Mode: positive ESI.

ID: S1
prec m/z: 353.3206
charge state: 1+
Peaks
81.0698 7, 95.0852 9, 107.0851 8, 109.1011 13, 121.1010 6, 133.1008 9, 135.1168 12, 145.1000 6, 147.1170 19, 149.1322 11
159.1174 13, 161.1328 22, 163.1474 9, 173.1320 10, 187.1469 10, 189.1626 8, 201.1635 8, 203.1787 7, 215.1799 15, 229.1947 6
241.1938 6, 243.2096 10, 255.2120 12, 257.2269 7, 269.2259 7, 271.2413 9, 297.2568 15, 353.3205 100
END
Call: Composition C26H41+; not identified further. Estimated probability 0.96. Retention 23.2 min.
Fragment ions: 353.3205 = C26H41+ precursor; 297.2568 = C22H33+ (loss of C4H8); 271.2413 = C20H31+ (loss of C6H10); 269.2259 = C20H29+ (loss of C6H12); 257.2269 = C19H29+ (loss of C7H12); 229.1947 = C17H25+; 215.1799 = C16H23+; 203.1787 = C15H23+; 201.1635 = C15H21+; 173.1320 = C13H17+; 163.1474 = C12H19+; 161.1328 = C12H17+; 159.1174 = C12H15+; 149.1322 = C11H17+; 147.1170 = C11H15+; 135.1168 = C10H15+; 133.1008 = C10H13+; 121.1010 = C9H13+; 109.1011 = C8H13+; 107.0851 = C8H11+; 95.0852 = C7H11+; 81.0698 = C6H9+

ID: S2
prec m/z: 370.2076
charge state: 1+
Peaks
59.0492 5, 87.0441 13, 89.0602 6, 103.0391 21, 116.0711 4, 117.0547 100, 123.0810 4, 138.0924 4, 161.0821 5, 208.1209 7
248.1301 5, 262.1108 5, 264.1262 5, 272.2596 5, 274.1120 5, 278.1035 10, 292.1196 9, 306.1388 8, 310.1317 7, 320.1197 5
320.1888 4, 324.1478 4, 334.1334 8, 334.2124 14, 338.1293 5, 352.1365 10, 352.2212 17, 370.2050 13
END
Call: C15H32NO9+; most likely C15H28O9 as [M+NH4]+. No structure assigned. Likely class: Carboxylic acids and derivatives. Estimated probability 0.96. Retention 5.4 min.
Possible structures for C15H28O9 [M+NH4]+ (probability): COC(=O)CCOCCOCCOCCOCCOCCC(=O)O: 0.17; COC(=O)CCOCCOCCOCCOCCOCC(=O)OC: 0.09; CCOC(=O)COCCOCCOCCOCCOCC(=O)OC (in silico): 0.08; COC(=O)COCCOCCOCCOCCOCCOC(C)=O: 0.04; something else: 0.62
Fragment ions: 370.2050 = C15H32NO9+ precursor; 123.0810 = C8H11O+; 117.0547 = C5H9O3+; 103.0391 = C4H7O3+; 89.0602 = C4H9O2+; 87.0441 = C4H7O2+; 59.0492 = C3H7O+

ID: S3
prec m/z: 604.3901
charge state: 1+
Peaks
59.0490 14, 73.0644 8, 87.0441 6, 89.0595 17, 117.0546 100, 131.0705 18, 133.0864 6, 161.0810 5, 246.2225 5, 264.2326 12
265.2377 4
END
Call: C27H58NO13+; most likely C27H54O13 as [M+NH4]+. No structure assigned. Estimated probability 0.95. Retention 11.1 min.
Possible structures for C27H54O13 [M+NH4]+ (probability): CCCCOCCOCCOCCOCCOCCOCCOCCOCCOCCOCCOCC(=O)OC: 0.18; CC(C)(C)OC(=O)CCOCCOCCOCCOCCOCCOCCOCCOCCOCCOCCO: 0.11; something else: 0.71
Fragment ions: 264.2326 = C17H30NO+; 246.2225 = C17H28N+; 161.0810 = C7H13O4+; 133.0864 = C6H13O3+; 131.0705 = C6H11O3+; 117.0546 = C5H9O3+; 89.0595 = C4H9O2+; 87.0441 = C4H7O2+; 73.0644 = C4H9O+; 59.0490 = C3H7O+

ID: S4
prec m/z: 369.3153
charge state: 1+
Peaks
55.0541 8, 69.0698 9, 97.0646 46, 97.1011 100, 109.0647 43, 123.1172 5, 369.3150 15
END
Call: C26H41O+; most likely C26H40O as [M+H]+. No structure assigned. Likely class: Steroids and steroid derivatives. Estimated probability 0.96. Retention 22.9 min.
Possible structures for C26H40O [M+H]+ (probability): 26,27-Dinorergosta-4,22-dien-3-one, CC(C)C=CC(C)C1CCC2C3CCC4=CC(=O)CCC4(C)C3CCC12C: 0.32; C=CCCCC(C)C1CCC2C3CCC4=CC(=O)CCC4(C)C3CCC12C: 0.06; something else: 0.62
Fragment ions: 369.3150 = C26H41O+ precursor; 123.1172 = C9H15+; 109.0647 = C7H9O+; 97.1011 = C7H13+; 97.0646 = C6H9O+; 69.0698 = C5H9+; 55.0541 = C4H7+

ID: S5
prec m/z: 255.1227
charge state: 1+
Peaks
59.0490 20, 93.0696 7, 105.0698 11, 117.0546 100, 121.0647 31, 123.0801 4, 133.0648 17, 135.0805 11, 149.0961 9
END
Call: Composition C13H19O5+; not identified further. Estimated probability 0.98. Retention 20.5 min.
Fragment ions: 149.0961 = C10H13O+; 135.0805 = C9H11O+; 133.0648 = C9H9O+; 123.0801 = C8H11O+; 121.0647 = C8H9O+; 117.0546 = C5H9O3+; 105.0698 = C8H9+; 93.0696 = C7H9+; 59.0490 = C3H7O+

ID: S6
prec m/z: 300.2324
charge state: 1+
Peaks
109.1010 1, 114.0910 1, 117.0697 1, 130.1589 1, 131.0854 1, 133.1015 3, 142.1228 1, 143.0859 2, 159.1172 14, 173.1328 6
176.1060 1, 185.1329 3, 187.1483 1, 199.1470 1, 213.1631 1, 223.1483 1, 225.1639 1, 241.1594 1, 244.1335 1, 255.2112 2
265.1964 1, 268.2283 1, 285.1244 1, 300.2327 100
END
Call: Level 2: Dehydroabietamide | C20H29NO | [M+H]+ | CC(C)c1ccc2c(c1)CCC1C(C)(C(=N)O)CCCC21C No standard was run, so an isomer is possible. Retention 18.4 min.
Fragment ions: 300.2327 = C20H30NO+ precursor; 255.2112 = C19H27+ (loss of CH3NO); 241.1594 = C17H21O+ (loss of C3H9N); 225.1639 = C17H21+ (loss of C3H9NO); 223.1483 = C17H19+ (loss of C3H11NO); 213.1631 = C16H21+ (loss of C4H9NO); 187.1483 = C14H19+; 185.1329 = C14H17+; 173.1328 = C13H17+; 159.1172 = C12H15+; 143.0859 = C11H11+; 133.1015 = C10H13+; 131.0854 = C10H11+; 117.0697 = C9H9+; 114.0910 = C6H12NO+; 109.1010 = C8H13+

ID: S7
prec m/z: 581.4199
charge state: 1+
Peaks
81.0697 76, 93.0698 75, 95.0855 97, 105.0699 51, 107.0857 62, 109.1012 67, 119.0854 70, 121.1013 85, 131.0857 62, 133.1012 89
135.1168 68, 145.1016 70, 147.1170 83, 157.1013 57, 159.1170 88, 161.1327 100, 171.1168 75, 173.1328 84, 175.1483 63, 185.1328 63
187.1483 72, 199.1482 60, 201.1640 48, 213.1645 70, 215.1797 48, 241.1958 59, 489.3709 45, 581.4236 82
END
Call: Composition C37H57O5+; not identified further. Estimated probability 0.99. Retention 21.5 min.
Fragment ions: 581.4236 = C37H57O5+ precursor; 241.1958 = C18H25+; 215.1797 = C16H23+; 213.1645 = C16H21+; 201.1640 = C15H21+; 199.1482 = C15H19+; 187.1483 = C14H19+; 185.1328 = C14H17+; 175.1483 = C13H19+; 173.1328 = C13H17+; 171.1168 = C13H15+; 161.1327 = C12H17+; 159.1170 = C12H15+; 157.1013 = C12H13+; 147.1170 = C11H15+; 145.1016 = C11H13+; 135.1168 = C10H15+; 133.1012 = C10H13+; 131.0857 = C10H11+; 121.1013 = C9H13+; 119.0854 = C9H11+; 109.1012 = C8H13+; 107.0857 = C8H11+; 105.0699 = C8H9+; 95.0855 = C7H11+; 93.0698 = C7H9+; 81.0697 = C6H9+

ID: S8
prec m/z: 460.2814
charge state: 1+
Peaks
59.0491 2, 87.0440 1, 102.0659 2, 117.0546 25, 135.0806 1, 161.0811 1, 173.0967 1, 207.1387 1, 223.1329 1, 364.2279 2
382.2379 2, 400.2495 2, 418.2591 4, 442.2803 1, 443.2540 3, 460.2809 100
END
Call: Composition C25H38N3O5+; not identified further. Estimated probability 0.97. Retention 8.4 min.
Fragment ions: 460.2809 = C25H38N3O5+ precursor; 443.2540 = C25H35N2O5+ (loss of NH3); 418.2591 = C24H36NO5+ (loss of CH2N2); 382.2379 = C24H32NO3+ (loss of CH6N2O2); 364.2279 = C24H30NO2+ (loss of CH8N2O3); 223.1329 = C13H19O3+; 207.1387 = C13H19O2+; 173.0967 = C12H13O+; 161.0811 = C7H13O4+; 135.0806 = C9H11O+; 117.0546 = C5H9O3+; 102.0659 = C3H8N3O+; 87.0440 = C4H7O2+; 59.0491 = C3H7O+

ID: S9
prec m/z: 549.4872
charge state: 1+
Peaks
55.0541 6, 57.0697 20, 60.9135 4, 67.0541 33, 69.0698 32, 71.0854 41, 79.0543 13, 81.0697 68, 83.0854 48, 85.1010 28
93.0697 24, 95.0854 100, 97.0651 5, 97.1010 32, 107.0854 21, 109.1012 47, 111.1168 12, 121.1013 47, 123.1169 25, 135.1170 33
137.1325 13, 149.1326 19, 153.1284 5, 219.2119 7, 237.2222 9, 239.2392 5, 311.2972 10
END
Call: C35H65O4+; most likely C35H66O5 as [M+H-H2O]+. No structure assigned. Likely class: Glycerolipids. Estimated probability 0.90. Retention 21.9 min.
Fragment ions: 237.2222 = C16H29O+; 153.1284 = C10H17O+; 149.1326 = C11H17+; 137.1325 = C10H17+; 135.1170 = C10H15+; 123.1169 = C9H15+; 121.1013 = C9H13+; 111.1168 = C8H15+; 109.1012 = C8H13+; 107.0854 = C8H11+; 97.1010 = C7H13+; 97.0651 = C6H9O+; 95.0854 = C7H11+; 93.0697 = C7H9+; 85.1010 = C6H13+; 83.0854 = C6H11+; 81.0697 = C6H9+; 79.0543 = C6H7+; 71.0854 = C5H11+; 69.0698 = C5H9+; 67.0541 = C5H7+; 57.0697 = C4H9+; 55.0541 = C4H7+

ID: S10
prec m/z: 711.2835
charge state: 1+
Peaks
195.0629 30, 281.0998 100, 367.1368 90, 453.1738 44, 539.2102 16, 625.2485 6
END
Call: Composition C32H48NaO16+; not identified further. Estimated probability 0.99. Retention 18.7 min.
Fragment ions: 539.2102 = C24H36NaO12+; 453.1738 = C20H30NaO10+; 367.1368 = C16H24NaO8+; 281.0998 = C12H18NaO6+; 195.0629 = C8H12NaO4+

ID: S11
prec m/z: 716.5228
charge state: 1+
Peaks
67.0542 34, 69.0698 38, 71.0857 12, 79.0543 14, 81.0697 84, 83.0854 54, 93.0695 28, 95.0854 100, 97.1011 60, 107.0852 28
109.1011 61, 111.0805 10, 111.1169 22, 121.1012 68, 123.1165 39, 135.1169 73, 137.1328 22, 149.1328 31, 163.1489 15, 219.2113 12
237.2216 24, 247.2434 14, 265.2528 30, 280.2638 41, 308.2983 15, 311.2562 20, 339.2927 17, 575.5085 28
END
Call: C39H75NO8P+; most likely C39H74NO8P as [M+H]+. No structure assigned. Likely class: Glycerophospholipids. Estimated probability 0.95. Retention 24.9 min.
Fragment ions: 339.2927 = C24H37N+•; 280.2638 = C18H34NO+; 265.2528 = C18H33O+; 237.2216 = C16H29O+; 219.2113 = C16H27+; 163.1489 = C12H19+; 149.1328 = C11H17+; 137.1328 = C10H17+; 135.1169 = C10H15+; 123.1165 = C9H15+; 121.1012 = C9H13+; 111.1169 = C8H15+; 111.0805 = C7H11O+; 109.1011 = C8H13+; 107.0852 = C8H11+; 97.1011 = C7H13+; 95.0854 = C7H11+; 93.0695 = C7H9+; 83.0854 = C6H11+; 81.0697 = C6H9+; 79.0543 = C6H7+; 71.0857 = C5H11+; 69.0698 = C5H9+; 67.0542 = C5H7+

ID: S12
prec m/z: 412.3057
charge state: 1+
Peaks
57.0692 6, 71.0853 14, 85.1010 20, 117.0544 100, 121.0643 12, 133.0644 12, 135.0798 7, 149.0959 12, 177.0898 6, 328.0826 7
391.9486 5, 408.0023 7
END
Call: C23H42NO5+; most likely C23H38O5 as [M+NH4]+. No structure assigned. Estimated probability 0.90. Retention 20.8 min.
Fragment ions: 149.0959 = C10H13O+; 135.0798 = C9H11O+; 133.0644 = C9H9O+; 121.0643 = C8H9O+; 117.0544 = C5H9O3+; 85.1010 = C6H13+; 71.0853 = C5H11+; 57.0692 = C4H9+

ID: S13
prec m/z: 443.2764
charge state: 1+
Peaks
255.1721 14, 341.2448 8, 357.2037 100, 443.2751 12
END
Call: C25H40NaO5+; most likely C25H40O5 as [M+Na]+. No structure assigned. Likely class: Prenol lipids. Estimated probability 0.93. Retention 20.8 min.
Fragment ions: 443.2751 = C25H40NaO5+ precursor; 357.2037 = C20H30NaO4+ (loss of C5H10O); 341.2448 = C21H34NaO2+; 255.1721 = C16H24NaO+

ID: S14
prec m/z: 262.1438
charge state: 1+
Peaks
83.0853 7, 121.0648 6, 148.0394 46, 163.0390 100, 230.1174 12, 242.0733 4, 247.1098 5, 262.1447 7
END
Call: Composition C15H20NO3+; not identified further. Likely class: Benzene and substituted derivatives. Estimated probability 1.00. Retention 11.4 min.
Fragment ions: 262.1447 = C15H20NO3+ precursor; 230.1174 = C14H16NO2+ (loss of CH4O); 163.0390 = C9H7O3+ (loss of C6H13N); 148.0394 = C8H6NO2+; 121.0648 = C8H9O+; 83.0853 = C6H11+

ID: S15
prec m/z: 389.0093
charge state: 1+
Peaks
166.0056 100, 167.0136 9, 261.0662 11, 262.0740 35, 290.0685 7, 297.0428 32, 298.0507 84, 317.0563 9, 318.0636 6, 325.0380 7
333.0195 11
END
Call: C18H11Cl2N2O4+; most likely C18H10Cl2N2O4 as [M+H]+. No structure assigned. Estimated probability 0.95. Retention 9.7 min.
Fragment ions: 333.0195 = C16H11Cl2N2O2+ (loss of C2O2); 325.0380 = C17H10ClN2O3+ (loss of CHClO); 298.0507 = C16H11ClN2O2+•; 297.0428 = C16H10ClN2O2+ (loss of C2HClO2); 262.0740 = C16H10N2O2+•; 261.0662 = C16H9N2O2+; 166.0056 = C8H5ClNO+

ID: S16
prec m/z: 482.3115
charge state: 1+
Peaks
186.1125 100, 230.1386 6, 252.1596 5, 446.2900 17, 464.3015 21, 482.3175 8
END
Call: Composition C26H44NO7+; not identified further. Estimated probability 0.99. Retention 10.8 min.
Fragment ions: 464.3015 = C26H42NO6+ (loss of H2O); 446.2900 = C26H40NO5+ (loss of 2 H2O); 252.1596 = C14H22NO3+; 230.1386 = C11H20NO4+; 186.1125 = C9H16NO3+

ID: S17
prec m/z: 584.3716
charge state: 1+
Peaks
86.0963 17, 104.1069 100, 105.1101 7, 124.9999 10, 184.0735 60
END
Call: lysophosphatidylcholine; LPC 23:5; C31H54NO7P; [M+H]+. Retention 17.8 min.
Fragment ions: 184.0735 = C5H15NO4P+; 124.9999 = C2H6O4P+; 104.1069 = C5H14NO+; 86.0963 = C5H12N+

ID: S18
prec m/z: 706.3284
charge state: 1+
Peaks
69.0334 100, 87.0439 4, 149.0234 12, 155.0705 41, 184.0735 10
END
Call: C32H52NO16+; most likely C32H48O16 as [M+NH4]+. No structure assigned. Another ion of the same compound would help confirm this. Estimated probability 0.90. Retention 18.7 min.
Fragment ions: 155.0705 = C8H11O3+; 149.0234 = C8H5O3+; 87.0439 = C4H7O2+; 69.0334 = C4H5O+

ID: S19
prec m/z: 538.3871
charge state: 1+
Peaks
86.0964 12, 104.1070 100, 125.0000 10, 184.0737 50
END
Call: Fragments are those of a lysophosphatidylcholine. Mass fits LPC 19:0, C27H56NO7P, as [M+H]+. Retention 18.7 min.
Fragment ions: 184.0737 = C5H15NO4P+; 125.0000 = C2H6O4P+; 104.1070 = C5H14NO+; 86.0964 = C5H12N+

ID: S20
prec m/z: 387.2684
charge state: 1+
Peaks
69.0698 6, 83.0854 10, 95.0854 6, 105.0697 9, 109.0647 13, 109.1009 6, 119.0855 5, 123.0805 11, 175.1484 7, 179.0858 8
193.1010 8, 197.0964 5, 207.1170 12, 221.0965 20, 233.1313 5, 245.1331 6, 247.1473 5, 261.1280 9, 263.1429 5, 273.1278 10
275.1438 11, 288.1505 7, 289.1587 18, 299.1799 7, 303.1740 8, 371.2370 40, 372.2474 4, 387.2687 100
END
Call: Precursor ion composition C28H35O+; no structure assigned. Retention 22.1 min.
Fragment ions: 387.2687 = C28H35O+ precursor; 371.2370 = C27H31O+ (loss of CH4); 303.1740 = C22H23O+ (loss of C6H12); 299.1799 = C23H23+ (loss of C5H12O); 289.1587 = C21H21O+ (loss of C7H14); 288.1505 = C21H20O+•; 275.1438 = C20H19O+; 273.1278 = C20H17O+; 263.1429 = C19H19O+; 261.1280 = C19H17O+; 247.1473 = C19H19+; 245.1331 = C19H17+; 221.0965 = C16H13O+; 207.1170 = C16H15+; 197.0964 = C14H13O+; 193.1010 = C15H13+; 179.0858 = C14H11+; 175.1484 = C13H19+; 123.0805 = C8H11O+; 119.0855 = C9H11+; 109.1009 = C8H13+; 109.0647 = C7H9O+; 105.0697 = C8H9+; 95.0854 = C7H11+; 83.0854 = C6H11+; 69.0698 = C5H9+

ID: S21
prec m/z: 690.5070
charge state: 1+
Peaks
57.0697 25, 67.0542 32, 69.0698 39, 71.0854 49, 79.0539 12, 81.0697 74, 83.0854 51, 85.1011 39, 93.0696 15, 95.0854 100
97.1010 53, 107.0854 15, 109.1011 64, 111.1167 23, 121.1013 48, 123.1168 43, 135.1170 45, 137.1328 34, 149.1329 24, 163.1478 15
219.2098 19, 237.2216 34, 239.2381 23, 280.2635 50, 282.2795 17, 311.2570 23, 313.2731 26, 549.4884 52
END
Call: [M+H]+ of PE 32:1, C37H72NO8P (rule-based lipid annotation). Sum composition; the individual chains are not resolved. Retention 22.1 min.
Fragment ions: 549.4884 = C35H65O4+; 313.2731 = C19H37O3+; 282.2795 = C18H36NO+; 280.2635 = C18H34NO+; 237.2216 = C16H29O+; 219.2098 = C16H27+; 163.1478 = C12H19+; 149.1329 = C11H17+; 137.1328 = C10H17+; 135.1170 = C10H15+; 123.1168 = C9H15+; 121.1013 = C9H13+; 111.1167 = C8H15+; 109.1011 = C8H13+; 107.0854 = C8H11+; 97.1010 = C7H13+; 95.0854 = C7H11+; 93.0696 = C7H9+; 85.1011 = C6H13+; 83.0854 = C6H11+; 81.0697 = C6H9+; 79.0539 = C6H7+; 71.0854 = C5H11+; 69.0698 = C5H9+; 67.0542 = C5H7+; 57.0697 = C4H9+

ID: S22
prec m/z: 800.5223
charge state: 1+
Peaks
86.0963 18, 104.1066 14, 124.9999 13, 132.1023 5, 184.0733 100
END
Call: phosphatidylcholine; PC 38:9; C46H74NO8P; [M+H]+. Sum composition; the individual chains are not resolved. Retention 21.5 min.
Fragment ions: 184.0733 = C5H15NO4P+; 132.1023 = C6H14NO2+; 124.9999 = C2H6O4P+; 104.1066 = C5H14NO+; 86.0963 = C5H12N+

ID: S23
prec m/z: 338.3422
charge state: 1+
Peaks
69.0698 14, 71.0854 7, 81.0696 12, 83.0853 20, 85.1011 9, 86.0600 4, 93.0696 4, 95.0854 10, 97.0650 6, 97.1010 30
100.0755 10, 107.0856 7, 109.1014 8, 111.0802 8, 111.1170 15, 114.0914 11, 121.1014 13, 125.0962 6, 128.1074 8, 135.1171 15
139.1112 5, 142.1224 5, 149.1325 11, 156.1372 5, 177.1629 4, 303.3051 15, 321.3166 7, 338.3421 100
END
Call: Lipid FA 22:1 amide (C22H43NO, [M+H]+); chains and positions are not fixed. Estimated probability 0.93. Retention 22.7 min.
Fragment ions: 338.3421 = C22H44NO+ precursor; 303.3051 = C22H39+ (loss of H2O + NH3); 177.1629 = C13H21+; 149.1325 = C11H17+; 142.1224 = C8H16NO+; 139.1112 = C9H15O+; 135.1171 = C10H15+; 128.1074 = C7H14NO+; 125.0962 = C8H13O+; 121.1014 = C9H13+; 114.0914 = C6H12NO+; 111.1170 = C8H15+; 111.0802 = C7H11O+; 109.1014 = C8H13+; 107.0856 = C8H11+; 100.0755 = C5H10NO+; 97.1010 = C7H13+; 97.0650 = C6H9O+; 95.0854 = C7H11+; 93.0696 = C7H9+; 86.0600 = C4H8NO+; 85.1011 = C6H13+; 83.0853 = C6H11+; 81.0696 = C6H9+; 71.0854 = C5H11+; 69.0698 = C5H9+

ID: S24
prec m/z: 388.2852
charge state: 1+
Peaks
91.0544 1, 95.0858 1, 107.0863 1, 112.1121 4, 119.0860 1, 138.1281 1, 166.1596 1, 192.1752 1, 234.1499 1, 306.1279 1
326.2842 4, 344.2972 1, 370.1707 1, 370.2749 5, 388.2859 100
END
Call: Composition C24H38NO3+; not identified further. Estimated probability 1.00. Retention 7.1 min.
Fragment ions: 388.2859 = C24H38NO3+ precursor; 370.2749 = C24H36NO2+ (loss of H2O); 326.2842 = C23H36N+ (loss of CH2O3); 192.1752 = C13H22N+; 166.1596 = C11H20N+; 138.1281 = C9H16N+; 119.0860 = C9H11+; 112.1121 = C7H14N+; 107.0863 = C8H11+; 95.0858 = C7H11+; 91.0544 = C7H7+

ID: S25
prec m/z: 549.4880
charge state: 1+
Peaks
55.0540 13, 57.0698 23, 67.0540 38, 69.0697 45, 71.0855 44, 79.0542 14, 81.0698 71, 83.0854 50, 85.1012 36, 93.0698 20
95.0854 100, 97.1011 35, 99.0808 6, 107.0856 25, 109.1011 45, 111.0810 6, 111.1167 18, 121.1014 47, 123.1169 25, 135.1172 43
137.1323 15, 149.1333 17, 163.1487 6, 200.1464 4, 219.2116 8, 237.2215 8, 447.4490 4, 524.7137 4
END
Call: Composition C35H65O4+; not identified further. Likely class: Glycerolipids. Estimated probability 1.00. Retention 24.9 min.
Fragment ions: 237.2215 = C16H29O+; 219.2116 = C16H27+; 163.1487 = C12H19+; 149.1333 = C11H17+; 137.1323 = C10H17+; 135.1172 = C10H15+; 123.1169 = C9H15+; 121.1014 = C9H13+; 111.1167 = C8H15+; 111.0810 = C7H11O+; 109.1011 = C8H13+; 107.0856 = C8H11+; 99.0808 = C6H11O+; 97.1011 = C7H13+; 95.0854 = C7H11+; 93.0698 = C7H9+; 85.1012 = C6H13+; 83.0854 = C6H11+; 81.0698 = C6H9+; 79.0542 = C6H7+; 71.0855 = C5H11+; 69.0697 = C5H9+; 67.0540 = C5H7+; 57.0698 = C4H9+; 55.0540 = C4H7+

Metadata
Source given for the study: environmental samples
Acquired on: Q Exactive
Preparation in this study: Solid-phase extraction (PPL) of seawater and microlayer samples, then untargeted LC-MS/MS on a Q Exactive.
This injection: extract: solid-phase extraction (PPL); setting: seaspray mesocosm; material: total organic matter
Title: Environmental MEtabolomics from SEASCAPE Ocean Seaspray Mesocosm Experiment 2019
